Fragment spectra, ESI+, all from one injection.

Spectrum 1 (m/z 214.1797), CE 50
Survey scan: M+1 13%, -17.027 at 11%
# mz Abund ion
101.0868 56.8
98.0614 54.5
95.0858 100.0 C7H11+
81.0699 84.0 C6H9+
57.0701 53.7 C4H9+
Annotation: The ion is C12H24NO2+. Confidence 1.00. Observed at 0.9 min.

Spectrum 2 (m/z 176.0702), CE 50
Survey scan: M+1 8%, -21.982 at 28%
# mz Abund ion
158.0601 31.6 C10H8NO+
148.0762 9.7 C9H10NO+
132.0446 46.5 C8H6NO+
130.0650 100.0 C9H8N+
84.0256 8.5
Annotation: C10H10NO2+; most likely C10H9NO2 as [M+H]+. No structure assigned. Confidence 0.90. Observed at 0.9 min.

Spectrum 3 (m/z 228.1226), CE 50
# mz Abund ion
183.1770 19.0
109.1014 20.5 C8H13+
97.1012 14.4 C7H13+
95.0852 16.0 C7H11+
83.0855 32.8 C6H11+
81.0698 28.5 C6H9+
75.0441 19.4 C3H7O2+
71.0854 21.5 C5H11+
69.0698 100.0 C5H9+
67.0544 25.4 C5H7+
62.0601 24.6
57.0696 24.6 C4H9+
55.0541 42.9 C4H7+
Annotation: The ion is C11H18NO4+. Confidence 1.00. Observed at 0.9 min.

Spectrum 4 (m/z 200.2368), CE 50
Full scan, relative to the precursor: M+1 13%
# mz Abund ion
200.2379 50.0 precursor
197.0784 12.2
126.1011 19.1
71.0855 51.3 C5H11+
57.0697 100.0 C4H9+
Annotation: The ion is C13H30N+. Class: Organonitrogen compounds. Confidence 1.00. Observed at 0.9 min.

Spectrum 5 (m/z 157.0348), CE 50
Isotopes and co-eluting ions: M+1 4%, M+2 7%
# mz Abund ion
130.0650 8.5
79.0211 100.0 C2H7OS+
62.9496 5.8
61.0107 8.0 C2H5S+
Annotation: The ion is C4H13O2S2+. Confidence 0.97. Observed at 1.6 min.

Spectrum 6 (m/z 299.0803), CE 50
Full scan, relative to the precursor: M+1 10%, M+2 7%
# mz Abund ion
280.0403 17.7
263.2964 13.5
137.0457 16.1 C5H5N4O+
75.0261 66.8 C3H7S+
61.0105 100.0 C2H5S+
Annotation: The ion is C11H15N4O4S+. Confidence 0.99. Observed at 1.7 min.

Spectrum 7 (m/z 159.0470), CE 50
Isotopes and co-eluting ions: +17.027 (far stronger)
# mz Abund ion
92.8937 40.4
87.0261 100.0 C4H7S+
53.0388 45.7 C4H5+
44.9793 68.1 CHS+
Annotation: The ion is C7H11O2S+. Confidence 0.98. Observed at 1.9 min.
Candidates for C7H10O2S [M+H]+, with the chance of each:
  thiolan-3-yl prop-2-enoate, C=CC(=O)OC1CCSC1 (19%)
  2-(thiiran-2-yl)ethyl prop-2-enoate, C=CC(=O)OCCC1CS1 (18%)
  4-sulfanylidenebutyl prop-2-enoate, C=CC(=O)OCCCC=S (5%)
  something else (58%)

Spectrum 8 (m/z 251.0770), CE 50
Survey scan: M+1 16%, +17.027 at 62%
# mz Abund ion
241.8674 21.0
160.1919 23.6
137.0455 100.0 C5H5N4O+
87.0431 21.9 C4H7O2+
Annotation: The ion is C10H11N4O4+. Confidence 0.93. Observed at 2.0 min.

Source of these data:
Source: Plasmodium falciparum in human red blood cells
Acquired on: Thermo Orbitrap Exploris 240
Treatment: vehicle (DMSO)
Material: red blood cells
Health: infected
Time: 12 h
Strain: PfD7-GFP
Sample: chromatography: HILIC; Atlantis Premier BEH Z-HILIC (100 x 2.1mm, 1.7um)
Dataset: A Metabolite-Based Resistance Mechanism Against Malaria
